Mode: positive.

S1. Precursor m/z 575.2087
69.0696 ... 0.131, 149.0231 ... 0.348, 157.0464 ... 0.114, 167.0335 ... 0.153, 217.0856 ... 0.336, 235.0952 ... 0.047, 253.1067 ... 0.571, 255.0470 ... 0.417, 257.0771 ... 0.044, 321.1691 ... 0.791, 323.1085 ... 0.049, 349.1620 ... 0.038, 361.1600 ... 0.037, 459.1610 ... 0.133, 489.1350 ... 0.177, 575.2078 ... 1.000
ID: Ion C27H36NaO12+, likely [M+Na]+ of C27H36O12; structure open. Estimated probability 0.94. Elutes at 17.3 min.
Fragment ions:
  69.0696: C5H9+
  149.0231: C8H5O3+
  157.0464: C5H10NaO4+
  167.0335: C8H7O4+
  217.0856: C13H13O3+
  235.0952: C13H15O4+
  253.1067: C13H17O5+
  255.0470: C9H12NaO7+
  257.0771: C13H14NaO4+
  321.1691: C18H25O5+
  323.1085: C14H20NaO7+
  349.1620: C17H26NaO6+
  361.1600: C18H26NaO6+
  459.1610: C22H28NaO9+
  489.1350: C22H26NaO11+
  575.2078: precursor

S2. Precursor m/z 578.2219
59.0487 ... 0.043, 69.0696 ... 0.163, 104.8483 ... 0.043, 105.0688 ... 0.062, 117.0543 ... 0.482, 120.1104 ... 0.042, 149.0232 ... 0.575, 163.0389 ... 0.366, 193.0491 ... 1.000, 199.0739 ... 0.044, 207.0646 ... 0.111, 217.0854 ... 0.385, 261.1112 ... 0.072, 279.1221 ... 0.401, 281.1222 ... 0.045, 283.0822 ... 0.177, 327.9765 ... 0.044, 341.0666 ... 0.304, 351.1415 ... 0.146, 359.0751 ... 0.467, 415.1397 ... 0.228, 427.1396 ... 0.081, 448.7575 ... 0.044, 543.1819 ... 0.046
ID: Composition C28H36NO12+; not identified further. Estimated probability 0.97. Elutes at 17.2 min.
Fragment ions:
  59.0487: C3H7O+
  69.0696: C5H9+
  105.0688: C8H9+
  117.0543: C5H9O3+
  149.0232: C8H5O3+
  163.0389: C9H7O3+
  193.0491: C10H9O4+
  199.0739: C13H11O2+
  207.0646: C11H11O4+
  217.0854: C13H13O3+
  261.1112: C15H17O4+
  279.1221: C15H19O5+
  281.1222: C11H21O8+
  283.0822: C16H13NO4+•
  359.0751: C18H15O8+
  415.1397: C25H21NO5+•

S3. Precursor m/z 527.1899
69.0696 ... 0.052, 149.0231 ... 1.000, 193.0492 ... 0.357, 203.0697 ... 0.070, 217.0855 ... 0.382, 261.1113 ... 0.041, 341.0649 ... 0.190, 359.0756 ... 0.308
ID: Ion formula probably C28H31O10+. Estimated probability 0.69. Elutes at 17.2 min.
Fragment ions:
  69.0696: C5H9+
  149.0231: C8H5O3+
  193.0492: C10H9O4+
  203.0697: C12H11O3+
  217.0855: C13H13O3+
  261.1113: C15H17O4+
  341.0649: C18H13O7+
  359.0756: C18H15O8+

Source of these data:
Source given for the study: environmental samples
Acquired on: Q Exactive
Study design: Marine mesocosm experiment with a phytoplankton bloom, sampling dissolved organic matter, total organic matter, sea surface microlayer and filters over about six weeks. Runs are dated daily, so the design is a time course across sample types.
Preparation in this study: Solid-phase extraction (PPL) of seawater and microlayer samples, then untargeted LC-MS/MS on a Q Exactive.
Run details: material: dissolved organic matter; extract: solid-phase extraction (PPL); setting: seaspray mesocosm
Title: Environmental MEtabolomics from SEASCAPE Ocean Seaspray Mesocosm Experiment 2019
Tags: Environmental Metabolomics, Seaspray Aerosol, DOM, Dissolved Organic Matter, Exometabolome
